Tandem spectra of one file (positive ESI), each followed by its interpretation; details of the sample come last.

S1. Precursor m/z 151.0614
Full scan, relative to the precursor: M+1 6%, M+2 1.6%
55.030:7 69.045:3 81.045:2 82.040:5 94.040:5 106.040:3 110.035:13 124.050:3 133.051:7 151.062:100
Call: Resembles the [M+H]+ spectrum of Hypoxanthine (O=c1[nH]cnc2[nH]cnc12, m/z 137.0458); the precursor differs by +CH2. That gives C6H6N4O ([M+H]+). The link is tentative. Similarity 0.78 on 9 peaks. Observed at 1932 s. CE 53.
Fragment ions: 151.062 C6H7N4O+ precursor; 133.051 C6H5N4+ (loss of H2O); 124.050 C5H6N3O+ (loss of HCN); 110.035 C4H4N3O+ (loss of C2H3N); 106.040 C5H4N3+ (loss of CH3NO); 94.040 C4H4N3+ (loss of C2H3NO); 82.040 C3H4N3+ (loss of C3H3NO); 81.045 C4H5N2+ (loss of C2H2N2O); 69.045 C3H5N2+ (loss of C3H2N2O); 55.030 C2H3N2+ (loss of C4H4N2O)

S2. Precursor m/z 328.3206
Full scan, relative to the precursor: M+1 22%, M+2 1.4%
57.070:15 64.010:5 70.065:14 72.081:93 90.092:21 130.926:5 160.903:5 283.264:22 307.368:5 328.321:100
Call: Ion C20H42NO2+, likely [M+H]+ of C20H41NO2; structure open. Class: Fatty Acyls. Observed at 1936 s. CE 53.
Chance of each structure for C20H41NO2 [M+H]+: 2-(dimethylamino)ethyl hexadecanoate, CCCCCCCCCCCCCCCC(=O)OCCN(C)C: 0.16; 1-(dimethylamino)ethyl hexadecanoate, CCCCCCCCCCCCCCCC(=O)OC(C)N(C)C: 0.09; something else: 0.75
Fragment ions: 328.321 C20H42NO2+ precursor; 283.264 C18H35O2+ (loss of C2H7N); 90.092 C4H12NO+; 72.081 C4H10N+; 70.065 C4H8N+; 57.070 C4H9+

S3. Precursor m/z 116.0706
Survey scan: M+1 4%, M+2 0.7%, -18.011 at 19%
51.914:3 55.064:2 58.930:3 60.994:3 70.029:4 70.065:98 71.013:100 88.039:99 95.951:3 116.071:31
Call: Ion C5H10NO2+, likely [M+H]+ of C5H9NO2; structure open. Observed at 1938 s. CE 53.
Fragment ions: 116.071 C5H10NO2+ precursor; 88.039 C3H6NO2+ (loss of C2H4); 71.013 C3H3O2+ (loss of C2H7N); 70.065 C4H8N+ (loss of CH2O2); 70.029 C3H4NO+ (loss of C2H6O)

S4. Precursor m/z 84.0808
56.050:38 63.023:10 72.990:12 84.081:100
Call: The ion is C5H10N+. May be an in-source fragment. Observed at 1935 s. CE 53.
Fragment ions: 84.081 C5H10N+ precursor; 56.050 C3H6N+ (loss of C2H4)

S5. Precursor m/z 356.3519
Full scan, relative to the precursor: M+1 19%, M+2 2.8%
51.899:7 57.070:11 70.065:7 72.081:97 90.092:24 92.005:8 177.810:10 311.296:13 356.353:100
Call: Ion C22H46NO2+, likely [M+H]+ of C22H45NO2; structure open. Class: Fatty Acyls. Observed at 1942 s. CE 53.
Chance of each structure for C22H45NO2 [M+H]+: 2-(dimethylamino)ethyl octadecanoate, CCCCCCCCCCCCCCCCCC(=O)OCCN(C)C: 0.28; 1-(dimethylamino)ethyl octadecanoate, CCCCCCCCCCCCCCCCCC(=O)OC(C)N(C)C: 0.04; something else: 0.68
Fragment ions: 356.353 C22H46NO2+ precursor; 311.296 C20H39O2+ (loss of C2H7N); 90.092 C4H12NO+; 72.081 C4H10N+; 70.065 C4H8N+; 57.070 C4H9+

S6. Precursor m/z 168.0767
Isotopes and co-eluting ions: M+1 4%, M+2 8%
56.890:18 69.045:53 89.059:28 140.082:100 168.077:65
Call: The ion is C7H10N3O2+. Observed at 1926 s. CE 53.
Fragment ions: 168.077 C7H10N3O2+ precursor; 140.082 C6H10N3O+ (loss of CO); 69.045 C3H5N2+ (loss of C4H5NO2)

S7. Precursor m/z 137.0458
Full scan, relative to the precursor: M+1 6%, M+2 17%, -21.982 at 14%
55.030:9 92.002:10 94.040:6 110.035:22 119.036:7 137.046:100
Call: Ion C5H5N4O+, likely [M+H]+ of C5H4N4O; structure open. Observed at 1926 s. CE 53.
Chance of each structure for C5H4N4O [M+H]+: Allopurinol, Oc1ncnc2n[nH]cc12: 0.34; Hypoxanthine, Oc1ncnc2nc[nH]c12: 0.13; something else: 0.53
Fragment ions: 137.046 C5H5N4O+ precursor; 119.036 C5H3N4+ (loss of H2O); 110.035 C4H4N3O+ (loss of HCN); 94.040 C4H4N3+ (loss of HNCO); 55.030 C2H3N2+ (loss of C3H2N2O)

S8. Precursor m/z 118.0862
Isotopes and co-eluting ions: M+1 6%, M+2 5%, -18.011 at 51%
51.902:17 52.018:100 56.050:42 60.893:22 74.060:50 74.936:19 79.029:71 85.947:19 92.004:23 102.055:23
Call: The ion is C5H12NO2+. Observed at 1926 s. CE 53.
Fragment ions: 102.055 C4H8NO2+ (loss of CH4); 74.060 C3H8NO+ (loss of C2H4O); 56.050 C3H6N+ (loss of C2H6O2); 52.018 C3H2N+ (loss of C2H10O2)

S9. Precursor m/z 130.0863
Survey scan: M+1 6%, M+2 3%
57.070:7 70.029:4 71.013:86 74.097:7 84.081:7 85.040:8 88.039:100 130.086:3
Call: Ion C6H12NO2+, likely [M+H]+ of C6H11NO2; structure open. Observed at 1929 s. CE 53.
Chance of each structure for C6H11NO2 [M+H]+: CC(C)NC(=O)C=CO (in silico): 0.09; 3-propoxyprop-2-enamide, CCCOC=CC(N)=O: 0.03; 3-hydroxy-N-propylprop-2-enamide, CCCNC(=O)C=CO: 0.03; something else: 0.85
Fragment ions: 130.086 C6H12NO2+ precursor; 88.039 C3H6NO2+ (loss of C3H6); 84.081 C5H10N+ (loss of CH2O2); 74.097 C4H12N+ (loss of C2O2); 71.013 C3H3O2+ (loss of C3H9N); 57.070 C4H9+ (loss of C2H3NO2)

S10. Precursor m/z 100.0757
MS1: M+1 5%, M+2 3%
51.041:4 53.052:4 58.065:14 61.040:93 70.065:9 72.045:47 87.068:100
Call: The ion is C5H10NO+. Observed at 1929 s. CE 53.
Fragment ions: 72.045 C3H6NO+ (loss of C2H4); 70.065 C4H8N+ (loss of CH2O); 58.065 C3H8N+ (loss of C2H2O)

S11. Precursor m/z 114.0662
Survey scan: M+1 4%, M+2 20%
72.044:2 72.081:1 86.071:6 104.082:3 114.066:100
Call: The ion is C4H8N3O+. Observed at 1929 s. CE 53.
Chance of each structure: Creatinine, Cn1cc(O)nc1N as [M+H]+: 0.14; Creatine, CN(CC(=O)O)C(=N)N as [M+H-H2O]+: 0.12; something else: 0.74
Fragment ions: 114.066 C4H8N3O+ precursor; 86.071 C3H8N3+ (loss of CO); 72.044 C3H6NO+ (loss of CH2N2)

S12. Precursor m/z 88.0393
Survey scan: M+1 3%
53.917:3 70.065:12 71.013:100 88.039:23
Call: The ion is C3H6NO2+. Observed at 1939 s. CE 53.
Fragment ions: 88.039 C3H6NO2+ precursor; 71.013 C3H3O2+ (loss of NH3)

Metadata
Acquired on: Thermo Q Exactive Orbitrap
This injection: run type: pooled QC; treatment group: Quality Control; chromatography: HILIC; Merck SeQuant ZIC-HILIC (150 x 2.1 mm, 5 µm); material: Duodenum; sample source: Quality Control
Title: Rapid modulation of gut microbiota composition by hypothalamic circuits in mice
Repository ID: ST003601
